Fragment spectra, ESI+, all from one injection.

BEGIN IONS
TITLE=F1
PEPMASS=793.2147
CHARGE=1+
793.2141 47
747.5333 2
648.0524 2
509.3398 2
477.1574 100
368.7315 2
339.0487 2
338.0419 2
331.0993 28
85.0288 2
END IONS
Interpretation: Typhaneoside, COc1cc(-c2oc3cc(O)cc(O)c3c(=O)c2OC2OC(COC3OC(C)C(O)C(O)C3O)C(O)C(O)C2OC2OC(C)C(O)C(O)C2O)ccc1O or a close isomer (C34H42O20, [M+Na]+). Class: Flavonoids. Estimated probability 1.00. RT = 4.3 min

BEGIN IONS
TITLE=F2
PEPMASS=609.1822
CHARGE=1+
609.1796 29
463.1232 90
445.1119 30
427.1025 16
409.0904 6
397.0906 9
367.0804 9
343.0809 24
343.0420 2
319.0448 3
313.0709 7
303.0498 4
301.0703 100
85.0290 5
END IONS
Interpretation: C28H33O15+; most likely C28H32O15 as [M+H]+. No structure assigned. Estimated probability 0.94. RT = 4.4 min.
Assigned peaks: 85.0290 C4H5O2+ | 301.0703 C16H13O6+ | 303.0498 C15H11O7+ | 313.0709 C17H13O6+ | 343.0809 C18H15O7+ | 427.1025 C22H19O9+ | 463.1232 C22H23O11+ | 609.1796 precursor

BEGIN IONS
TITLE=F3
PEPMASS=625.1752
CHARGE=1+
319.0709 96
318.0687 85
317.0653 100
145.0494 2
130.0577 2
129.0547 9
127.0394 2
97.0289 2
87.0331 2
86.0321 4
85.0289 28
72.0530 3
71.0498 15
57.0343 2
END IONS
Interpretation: Ion formula C28H33O16+; adduct and structure open. Class: Flavonoids. Estimated probability 1.00. RT = 4.2 min.
Assigned peaks: 71.0498 C4H7O+ | 85.0289 C4H5O2+ | 129.0547 C6H9O3+ | 317.0653 C16H13O7+

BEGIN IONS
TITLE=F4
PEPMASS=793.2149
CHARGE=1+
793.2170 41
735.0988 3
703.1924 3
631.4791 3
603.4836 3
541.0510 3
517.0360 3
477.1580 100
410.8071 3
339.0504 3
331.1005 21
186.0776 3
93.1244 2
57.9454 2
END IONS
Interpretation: Typhaneoside, COc1cc(-c2oc3cc(O)cc(O)c3c(=O)c2OC2OC(COC3OC(C)C(O)C(O)C3O)C(O)C(O)C2OC2OC(C)C(O)C(O)C2O)ccc1O or a close isomer (C34H42O20, [M+Na]+). Class: Flavonoids. Estimated probability 0.98. RT = 4.1 min.
Assigned peaks: 331.1005 C12H20NaO9+ | 793.2170 precursor

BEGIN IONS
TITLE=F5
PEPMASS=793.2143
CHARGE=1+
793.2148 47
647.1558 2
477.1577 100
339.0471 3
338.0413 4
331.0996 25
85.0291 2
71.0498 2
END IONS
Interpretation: Typhaneoside, COc1cc(-c2oc3cc(O)cc(O)c3c(=O)c2OC2OC(COC3OC(C)C(O)C(O)C3O)C(O)C(O)C2OC2OC(C)C(O)C(O)C2O)ccc1O or a close isomer (C34H42O20, [M+Na]+). Class: Flavonoids. Estimated probability 1.00. RT = 4.3 min.
Assigned peaks: 331.0996 C12H20NaO9+ | 793.2148 precursor

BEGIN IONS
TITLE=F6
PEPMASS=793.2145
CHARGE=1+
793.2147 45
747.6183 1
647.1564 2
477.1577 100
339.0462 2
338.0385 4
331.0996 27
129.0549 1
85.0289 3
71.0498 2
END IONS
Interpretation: Typhaneoside, COc1cc(-c2oc3cc(O)cc(O)c3c(=O)c2OC2OC(COC3OC(C)C(O)C(O)C3O)C(O)C(O)C2OC2OC(C)C(O)C(O)C2O)ccc1O or a close isomer (C34H42O20, [M+Na]+). Class: Flavonoids. Estimated probability 1.00. RT = 4.3 min.
Assigned peaks: 331.0996 C12H20NaO9+ | 793.2147 precursor

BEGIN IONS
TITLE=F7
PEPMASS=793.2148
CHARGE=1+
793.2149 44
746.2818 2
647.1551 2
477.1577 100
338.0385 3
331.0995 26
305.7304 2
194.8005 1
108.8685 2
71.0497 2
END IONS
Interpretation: Typhaneoside, COc1cc(-c2oc3cc(O)cc(O)c3c(=O)c2OC2OC(COC3OC(C)C(O)C(O)C3O)C(O)C(O)C2OC2OC(C)C(O)C(O)C2O)ccc1O or a close isomer (C34H42O20, [M+Na]+). Class: Flavonoids. Estimated probability 1.00. RT = 4.0 min.
Assigned peaks: 331.0995 C12H20NaO9+ | 793.2149 precursor

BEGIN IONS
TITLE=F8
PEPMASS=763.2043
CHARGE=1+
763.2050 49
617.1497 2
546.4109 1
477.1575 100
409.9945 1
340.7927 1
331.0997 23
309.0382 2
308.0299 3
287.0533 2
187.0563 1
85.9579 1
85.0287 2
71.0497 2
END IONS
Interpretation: Clitorin, CC1OC(OCC2OC(Oc3c(-c4ccc(O)cc4)oc4cc(O)cc(O)c4c3=O)C(OC3OC(C)C(O)C(O)C3O)C(O)C2O)C(O)C(O)C1O or a close isomer (C33H40O19, [M+Na]+). Class: Flavonoids. Estimated probability 0.97. RT = 4.2 min.
Assigned peaks: 331.0997 C12H20NaO9+ | 763.2050 precursor
Candidates for C33H40O19 [M+Na]+, with the chance of each: Clitorin, CC1OC(OCC2OC(Oc3c(-c4ccc(O)cc4)oc4cc(O)cc(O)c4c3=O)C(OC3OC(C)C(O)C(O)C3O)C(O)C2O)C(O)C(O)C1O (0.22) | CC1OC(OCC2OC(Oc3c(-c4ccc(O)cc4)oc4cc(O)cc(O)c4c3=O)C(O)C(OC3OC(C)C(O)C(O)C3O)C2O)C(O)C(O)C1O (0.09) | none of these (0.69)

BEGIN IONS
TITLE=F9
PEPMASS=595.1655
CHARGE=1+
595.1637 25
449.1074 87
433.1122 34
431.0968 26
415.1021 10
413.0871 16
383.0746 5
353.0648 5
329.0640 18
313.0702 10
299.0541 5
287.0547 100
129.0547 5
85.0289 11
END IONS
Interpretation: Ion formula C27H31O15+; adduct and structure open. Class: Flavonoids. Estimated probability 1.00. RT = 4.1 min.
Assigned peaks: 85.0289 C4H5O2+ | 129.0547 C6H9O3+ | 287.0547 C15H11O6+ | 313.0702 C17H13O6+ | 413.0871 C21H17O9+ | 415.1021 C21H19O9+ | 431.0968 C21H19O10+ | 433.1122 C21H21O10+ | 449.1074 C21H21O11+ | 595.1637 precursor

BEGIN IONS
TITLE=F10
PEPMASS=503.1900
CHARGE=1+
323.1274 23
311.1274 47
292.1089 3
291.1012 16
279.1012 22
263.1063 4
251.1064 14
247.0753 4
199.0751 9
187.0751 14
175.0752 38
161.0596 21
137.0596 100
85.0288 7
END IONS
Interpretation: Ion formula C26H31O10+; adduct and structure open. Estimated probability 1.00. RT = 4.4 min.
Assigned peaks: 85.0288 C4H5O2+ | 137.0596 C8H9O2+ | 161.0596 C10H9O2+ | 175.0752 C11H11O2+ | 187.0751 C12H11O2+ | 199.0751 C13H11O2+ | 251.1064 C17H15O2+ | 263.1063 C18H15O2+ | 279.1012 C18H15O3+ | 291.1012 C19H15O3+ | 311.1274 C19H19O4+ | 323.1274 C20H19O4+

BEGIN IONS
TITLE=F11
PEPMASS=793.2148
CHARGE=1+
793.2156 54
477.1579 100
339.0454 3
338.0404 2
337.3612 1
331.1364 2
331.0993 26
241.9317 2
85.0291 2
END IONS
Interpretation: Typhaneoside, COc1cc(-c2oc3cc(O)cc(O)c3c(=O)c2OC2OC(COC3OC(C)C(O)C(O)C3O)C(O)C(O)C2OC2OC(C)C(O)C(O)C2O)ccc1O or a close isomer (C34H42O20, [M+Na]+). Class: Flavonoids. Estimated probability 1.00. RT = 4.0 min

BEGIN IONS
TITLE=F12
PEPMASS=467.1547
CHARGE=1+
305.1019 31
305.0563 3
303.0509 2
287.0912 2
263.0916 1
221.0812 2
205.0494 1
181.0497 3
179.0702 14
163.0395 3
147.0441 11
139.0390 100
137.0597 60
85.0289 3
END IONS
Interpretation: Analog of Catechin 3-O-glucose (OCC1OC(OC2Cc3c(O)cc(O)cc3OC2c2ccc(O)c(O)c2)C(O)C(O)C1O); mass difference +14.0157, +CH2. Likely C22H26O11, observed as [M+H]+. Most simply one more CH2 (methylated form or homolog), position undetermined. The formula is firmer than the structure. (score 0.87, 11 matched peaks). RT = 3.8 min.
Assigned peaks: 85.0289 C4H5O2+ | 137.0597 C8H9O2+ | 139.0390 C7H7O3+ | 147.0441 C9H7O2+ | 163.0395 C9H7O3+ | 179.0702 C10H11O3+ | 181.0497 C9H9O4+ | 205.0494 C11H9O4+ | 221.0812 C12H13O4+ | 287.0912 C16H15O5+ | 305.1019 C16H17O6+

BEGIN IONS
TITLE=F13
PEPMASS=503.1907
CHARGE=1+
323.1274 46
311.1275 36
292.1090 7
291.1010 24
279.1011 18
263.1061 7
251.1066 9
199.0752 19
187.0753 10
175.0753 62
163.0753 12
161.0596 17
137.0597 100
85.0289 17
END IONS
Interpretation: Ion formula C26H31O10+; adduct and structure open. Estimated probability 1.00. RT = 4.7 min.
Assigned peaks: 85.0289 C4H5O2+ | 137.0597 C8H9O2+ | 161.0596 C10H9O2+ | 163.0753 C10H11O2+ | 175.0753 C11H11O2+ | 187.0753 C12H11O2+ | 199.0752 C13H11O2+ | 251.1066 C17H15O2+ | 263.1061 C18H15O2+ | 279.1011 C18H15O3+ | 291.1010 C19H15O3+ | 311.1275 C19H19O4+ | 323.1274 C20H19O4+

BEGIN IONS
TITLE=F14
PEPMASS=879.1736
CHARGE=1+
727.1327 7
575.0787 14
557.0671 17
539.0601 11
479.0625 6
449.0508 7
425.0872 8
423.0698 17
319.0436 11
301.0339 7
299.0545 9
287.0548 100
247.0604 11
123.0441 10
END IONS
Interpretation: Unknown. RT = 4.0 min

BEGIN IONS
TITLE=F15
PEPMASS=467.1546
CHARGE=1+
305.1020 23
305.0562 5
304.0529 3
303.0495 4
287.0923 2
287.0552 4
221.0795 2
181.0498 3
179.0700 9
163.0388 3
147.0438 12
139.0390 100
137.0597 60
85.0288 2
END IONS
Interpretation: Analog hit: Catechin 3-O-glucose | OCC1OC(OC2Cc3c(O)cc(O)cc3OC2c2ccc(O)c(O)c2)C(O)C(O)C1O | [M+H]+ | delta +14.0157 | +CH2. Formula C22H26O11, [M+H]+. Likely change: one more CH2 (methylated form or homolog). The formula is firmer than the structure. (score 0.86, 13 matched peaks). RT = 3.9 min.
Assigned peaks: 85.0288 C4H5O2+ | 137.0597 C8H9O2+ | 139.0390 C7H7O3+ | 147.0438 C9H7O2+ | 163.0388 C9H7O3+ | 179.0700 C10H11O3+ | 181.0498 C9H9O4+ | 287.0923 C16H15O5+ | 305.1020 C16H17O6+

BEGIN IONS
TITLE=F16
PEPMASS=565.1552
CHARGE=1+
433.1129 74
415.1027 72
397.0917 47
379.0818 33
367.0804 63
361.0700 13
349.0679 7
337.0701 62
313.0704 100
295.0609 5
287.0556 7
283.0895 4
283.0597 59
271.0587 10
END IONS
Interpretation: C26H29O14+; most likely C26H28O14 as [M+H]+. No structure assigned. Estimated probability 0.98. RT = 4.3 min.
Assigned peaks: 283.0597 C16H11O5+ | 287.0556 C15H11O6+ | 295.0609 C17H11O5+ | 313.0704 C17H13O6+ | 337.0701 C19H13O6+ | 397.0917 C21H17O8+ | 415.1027 C21H19O9+ | 433.1129 C21H21O10+
Candidates for C26H28O14 [M+H]+, with the chance of each: O=c1cc(-c2ccc(O)cc2)oc2c(C3OC(CO)C(O)C(O)C3OC3OCC(O)C(O)C3O)c(O)cc(O)c12 (0.34) | Isovitexin 2''-O-arabinoside, O=c1cc(-c2ccc(O)cc2)oc2cc(O)c(C3OC(CO)C(O)C(O)C3OC3OCC(O)C(O)C3O)c(O)c12 (0.13) | none of these (0.53)

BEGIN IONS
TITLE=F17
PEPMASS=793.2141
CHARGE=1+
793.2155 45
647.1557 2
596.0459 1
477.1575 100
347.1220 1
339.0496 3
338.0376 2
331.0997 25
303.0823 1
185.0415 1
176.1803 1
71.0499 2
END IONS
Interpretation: Typhaneoside, COc1cc(-c2oc3cc(O)cc(O)c3c(=O)c2OC2OC(COC3OC(C)C(O)C(O)C3O)C(O)C(O)C2OC2OC(C)C(O)C(O)C2O)ccc1O or a close isomer (C34H42O20, [M+Na]+). Class: Flavonoids. Estimated probability 1.00. RT = 4.1 min.
Assigned peaks: 331.0997 C12H20NaO9+ | 793.2155 precursor

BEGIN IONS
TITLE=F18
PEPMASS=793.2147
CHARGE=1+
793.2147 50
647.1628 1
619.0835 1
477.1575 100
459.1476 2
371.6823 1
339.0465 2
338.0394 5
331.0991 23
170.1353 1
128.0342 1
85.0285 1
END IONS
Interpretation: Typhaneoside, COc1cc(-c2oc3cc(O)cc(O)c3c(=O)c2OC2OC(COC3OC(C)C(O)C(O)C3O)C(O)C(O)C2OC2OC(C)C(O)C(O)C2O)ccc1O or a close isomer (C34H42O20, [M+Na]+). Class: Flavonoids. Estimated probability 1.00. RT = 4.1 min.
Assigned peaks: 331.0991 C21H15O4+ | 793.2147 precursor

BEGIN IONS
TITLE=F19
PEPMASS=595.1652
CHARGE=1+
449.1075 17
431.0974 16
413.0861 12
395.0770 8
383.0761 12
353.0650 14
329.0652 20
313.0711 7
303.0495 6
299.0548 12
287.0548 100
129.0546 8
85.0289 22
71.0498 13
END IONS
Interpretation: Ion formula C27H31O15+; adduct and structure open. Class: Flavonoids. Estimated probability 1.00. RT = 4.0 min.
Assigned peaks: 71.0498 C4H7O+ | 85.0289 C4H5O2+ | 129.0546 C6H9O3+ | 287.0548 C15H11O6+ | 299.0548 C16H11O6+ | 303.0495 C15H11O7+ | 313.0711 C17H13O6+ | 329.0652 C17H13O7+ | 353.0650 C19H13O7+ | 383.0761 C20H15O8+ | 413.0861 C21H17O9+ | 431.0974 C21H19O10+ | 449.1075 C21H21O11+

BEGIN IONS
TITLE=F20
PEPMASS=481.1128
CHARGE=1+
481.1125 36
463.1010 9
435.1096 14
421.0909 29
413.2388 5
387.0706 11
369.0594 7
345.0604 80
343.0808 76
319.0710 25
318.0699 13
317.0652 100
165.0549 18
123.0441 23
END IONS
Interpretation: C25H21O10+; most likely C25H20O10 as [M+H]+. No structure assigned. Class: Diarylheptanoids. Estimated probability 0.95. RT = 4.5 min.
Assigned peaks: 123.0441 C7H7O2+ | 165.0549 C9H9O3+ | 317.0652 C16H13O7+ | 343.0808 C18H15O7+ | 345.0604 C17H13O8+ | 387.0706 C19H15O9+ (C6H6O lost) | 421.0909 C23H17O8+ (C2H4O2 lost) | 435.1096 C24H19O8+ (CH2O2 lost) | 481.1125 precursor

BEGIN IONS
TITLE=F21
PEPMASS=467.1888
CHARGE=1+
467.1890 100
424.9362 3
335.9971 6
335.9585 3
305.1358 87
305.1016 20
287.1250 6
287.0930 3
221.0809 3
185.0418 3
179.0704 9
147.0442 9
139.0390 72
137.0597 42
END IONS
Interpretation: C21H32NaO10+; most likely C21H32O10 as [M+Na]+. No structure assigned. Estimated probability 0.96. RT = 3.3 min.
Assigned peaks: 137.0597 C8H9O2+ | 139.0390 C7H7O3+ | 147.0442 C9H7O2+ | 179.0704 C10H11O3+ | 287.1250 C15H20NaO4+ | 305.1016 C14H18NaO6+ | 305.1358 C15H22NaO5+ | 467.1890 precursor

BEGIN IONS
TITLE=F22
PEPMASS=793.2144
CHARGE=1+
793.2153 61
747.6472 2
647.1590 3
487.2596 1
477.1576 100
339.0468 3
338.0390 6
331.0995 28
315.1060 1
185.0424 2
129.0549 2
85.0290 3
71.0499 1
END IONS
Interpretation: Typhaneoside, COc1cc(-c2oc3cc(O)cc(O)c3c(=O)c2OC2OC(COC3OC(C)C(O)C(O)C3O)C(O)C(O)C2OC2OC(C)C(O)C(O)C2O)ccc1O or a close isomer (C34H42O20, [M+Na]+). Class: Flavonoids. Estimated probability 1.00. RT = 4.2 min.
Assigned peaks: 331.0995 C12H20NaO9+ | 793.2153 precursor

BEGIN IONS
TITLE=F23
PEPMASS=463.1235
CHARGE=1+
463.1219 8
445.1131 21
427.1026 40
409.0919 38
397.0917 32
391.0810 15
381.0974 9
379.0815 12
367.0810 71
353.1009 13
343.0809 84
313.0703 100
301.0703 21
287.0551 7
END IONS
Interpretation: Ion formula C22H23O11+; adduct and structure open. Class: Flavonoids. Estimated probability 1.00. RT = 4.5 min.
Assigned peaks: 287.0551 C15H11O6+ | 301.0703 C16H13O6+ | 313.0703 C17H13O6+ | 343.0809 C18H15O7+ | 367.0810 C20H15O7+ (C2H8O4 lost) | 379.0815 C21H15O7+ (CH8O4 lost) | 381.0974 C21H17O7+ (CH6O4 lost) | 391.0810 C22H15O7+ (H8O4 lost) | 397.0917 C21H17O8+ (CH6O3 lost) | 409.0919 C22H17O8+ (3 H2O lost) | 427.1026 C22H19O9+ (2 H2O lost) | 445.1131 C22H21O10+ (H2O lost) | 463.1219 precursor

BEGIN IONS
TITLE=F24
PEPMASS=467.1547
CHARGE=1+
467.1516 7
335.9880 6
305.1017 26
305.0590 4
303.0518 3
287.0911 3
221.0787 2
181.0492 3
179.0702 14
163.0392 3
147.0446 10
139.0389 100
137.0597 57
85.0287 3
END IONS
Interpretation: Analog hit: Catechin 3-O-glucose | OCC1OC(OC2Cc3c(O)cc(O)cc3OC2c2ccc(O)c(O)c2)C(O)C(O)C1O | [M+H]+ | delta +14.0157 | +CH2. Formula C22H26O11, [M+H]+. Most simply one more CH2 (methylated form or homolog), position undetermined. The formula is firmer than the structure. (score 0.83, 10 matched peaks). RT = 3.5 min.
Assigned peaks: 85.0287 C4H5O2+ | 137.0597 C8H9O2+ | 139.0389 C7H7O3+ | 147.0446 C9H7O2+ | 163.0392 C9H7O3+ | 179.0702 C10H11O3+ | 181.0492 C9H9O4+ | 287.0911 C16H15O5+ | 305.1017 C16H17O6+ | 467.1516 precursor

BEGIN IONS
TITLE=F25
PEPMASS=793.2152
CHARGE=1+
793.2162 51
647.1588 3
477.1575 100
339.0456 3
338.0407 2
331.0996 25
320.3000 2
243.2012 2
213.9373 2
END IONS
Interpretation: Typhaneoside, COc1cc(-c2oc3cc(O)cc(O)c3c(=O)c2OC2OC(COC3OC(C)C(O)C(O)C3O)C(O)C(O)C2OC2OC(C)C(O)C(O)C2O)ccc1O or a close isomer (C34H42O20, [M+Na]+). Class: Flavonoids. Estimated probability 1.00. RT = 4.1 min.
Assigned peaks: 331.0996 C12H20NaO9+ | 793.2162 precursor

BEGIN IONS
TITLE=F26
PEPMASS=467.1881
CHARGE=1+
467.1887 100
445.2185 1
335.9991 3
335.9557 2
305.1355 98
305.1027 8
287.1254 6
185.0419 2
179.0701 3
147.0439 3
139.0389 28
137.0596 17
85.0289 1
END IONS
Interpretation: C21H32NaO10+; most likely C21H32O10 as [M+Na]+. No structure assigned. Estimated probability 0.90. RT = 3.3 min.
Assigned peaks: 137.0596 C8H9O2+ | 139.0389 C7H7O3+ | 287.1254 C15H20NaO4+ | 305.1355 C15H22NaO5+ | 467.1887 precursor

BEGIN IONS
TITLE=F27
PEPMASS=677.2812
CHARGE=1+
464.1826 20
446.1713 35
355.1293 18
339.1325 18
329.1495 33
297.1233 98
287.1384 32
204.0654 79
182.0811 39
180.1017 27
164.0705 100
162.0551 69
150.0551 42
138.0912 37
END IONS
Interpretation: C35H41N4O10+; most likely C35H40N4O10 as [M+H]+. No structure assigned. Class: Tetrapyrroles and derivatives. Estimated probability 0.99. RT = 4.7 min.
Assigned peaks: 138.0912 C8H12NO+ | 150.0551 C8H8NO2+ | 162.0551 C9H8NO2+ | 164.0705 C9H10NO2+ | 180.1017 C10H14NO2+ | 182.0811 C9H12NO3+ | 204.0654 C11H10NO3+ | 287.1384 C13H21NO6+• | 297.1233 C17H17N2O3+ | 329.1495 C18H21N2O4+ | 355.1293 C19H19N2O5+ | 446.1713 C25H24N3O5+ | 464.1826 C25H26N3O6+

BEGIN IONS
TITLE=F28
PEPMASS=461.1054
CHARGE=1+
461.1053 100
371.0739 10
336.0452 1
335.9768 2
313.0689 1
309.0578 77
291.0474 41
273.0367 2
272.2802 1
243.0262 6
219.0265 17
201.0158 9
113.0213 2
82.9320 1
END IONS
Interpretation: C20H22NaO11+; most likely C20H22O11 as [M+Na]+. No structure assigned. Estimated probability 0.96. RT = 3.1 min.
Assigned peaks: 201.0158 C9H6NaO4+ | 219.0265 C9H8NaO5+ | 243.0262 C11H8NaO5+ | 291.0474 C12H12NaO7+ | 309.0578 C12H14NaO8+ | 371.0739 C17H16NaO8+ (C3H6O3 lost) | 461.1053 precursor

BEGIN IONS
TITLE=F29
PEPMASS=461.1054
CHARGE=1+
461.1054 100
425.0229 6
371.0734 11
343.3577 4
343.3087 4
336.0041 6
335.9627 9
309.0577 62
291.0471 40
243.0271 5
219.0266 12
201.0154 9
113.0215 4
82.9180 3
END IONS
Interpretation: C20H22NaO11+; most likely C20H22O11 as [M+Na]+. No structure assigned. Estimated probability 0.94. RT = 3.1 min.
Assigned peaks: 113.0215 C3H6NaO3+ | 201.0154 C9H6NaO4+ | 219.0266 C9H8NaO5+ | 243.0271 C11H8NaO5+ | 291.0471 C12H12NaO7+ | 309.0577 C12H14NaO8+ | 371.0734 C17H16NaO8+ (C3H6O3 lost) | 461.1054 precursor

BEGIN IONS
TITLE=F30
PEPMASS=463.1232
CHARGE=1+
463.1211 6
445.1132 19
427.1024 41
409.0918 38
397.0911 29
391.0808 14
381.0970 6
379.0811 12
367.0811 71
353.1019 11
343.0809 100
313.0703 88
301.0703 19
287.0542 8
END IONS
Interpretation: Ion formula C22H23O11+; adduct and structure open. Class: Flavonoids. Estimated probability 1.00. RT = 4.5 min.
Assigned peaks: 301.0703 C16H13O6+ | 313.0703 C17H13O6+ | 343.0809 C18H15O7+ | 353.1019 C20H17O6+ | 367.0811 C20H15O7+ (C2H8O4 lost) | 379.0811 C21H15O7+ (CH8O4 lost) | 381.0970 C21H17O7+ (CH6O4 lost) | 391.0808 C22H15O7+ (H8O4 lost) | 397.0911 C21H17O8+ (CH6O3 lost) | 409.0918 C22H17O8+ (3 H2O lost) | 427.1024 C22H19O9+ (2 H2O lost) | 445.1132 C22H21O10+ (H2O lost) | 463.1211 precursor

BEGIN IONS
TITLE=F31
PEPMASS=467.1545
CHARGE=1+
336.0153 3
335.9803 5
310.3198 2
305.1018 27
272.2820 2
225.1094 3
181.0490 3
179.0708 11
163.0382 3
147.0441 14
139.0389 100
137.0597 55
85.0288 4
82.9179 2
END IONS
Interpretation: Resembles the [M+H]+ spectrum of Catechin 3-O-glucose (OCC1OC(OC2Cc3c(O)cc(O)cc3OC2c2ccc(O)c(O)c2)C(O)C(O)C1O, m/z 453.1391); the precursor differs by +CH2. So [M+H]+ of C22H26O11. Most simply one more CH2 (methylated form or homolog), position undetermined. Treat the relationship as a lead only. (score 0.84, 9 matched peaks). RT = 3.5 min.
Assigned peaks: 85.0288 C4H5O2+ | 137.0597 C8H9O2+ | 139.0389 C7H7O3+ | 147.0441 C9H7O2+ | 179.0708 C10H11O3+ | 305.1018 C16H17O6+

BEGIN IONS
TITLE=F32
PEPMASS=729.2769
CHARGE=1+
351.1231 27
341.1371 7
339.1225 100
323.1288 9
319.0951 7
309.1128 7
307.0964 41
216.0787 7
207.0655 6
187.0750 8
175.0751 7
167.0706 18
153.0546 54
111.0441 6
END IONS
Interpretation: Ion formula C37H45O15+; adduct and structure open. Estimated probability 0.92. RT = 4.7 min.
Assigned peaks: 111.0441 C6H7O2+ | 153.0546 C8H9O3+ | 167.0706 C9H11O3+ | 175.0751 C11H11O2+ | 187.0750 C12H11O2+ | 207.0655 C11H11O4+ | 307.0964 C19H15O4+ | 309.1128 C19H17O4+ | 323.1288 C20H19O4+ | 339.1225 C20H19O5+ | 351.1231 C21H19O5+

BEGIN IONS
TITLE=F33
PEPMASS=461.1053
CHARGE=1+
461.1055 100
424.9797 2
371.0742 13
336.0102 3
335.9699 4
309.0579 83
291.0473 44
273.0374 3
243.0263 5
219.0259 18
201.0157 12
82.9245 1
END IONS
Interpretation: C20H22NaO11+; most likely C20H22O11 as [M+Na]+. No structure assigned. Estimated probability 0.96. RT = 3.1 min.
Assigned peaks: 201.0157 C9H6NaO4+ | 243.0263 C11H8NaO5+ | 291.0473 C12H12NaO7+ | 309.0579 C12H14NaO8+ | 371.0742 C17H16NaO8+ (C3H6O3 lost) | 461.1055 precursor

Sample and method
Organism or sample type: Tephrosia virginiana
Mass spectrometer: Orbitrap Fusion
Study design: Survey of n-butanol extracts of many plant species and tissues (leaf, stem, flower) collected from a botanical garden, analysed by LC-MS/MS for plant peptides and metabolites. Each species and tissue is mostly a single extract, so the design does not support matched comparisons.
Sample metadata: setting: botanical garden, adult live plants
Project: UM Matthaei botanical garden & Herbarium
Keywords: Plant peptides
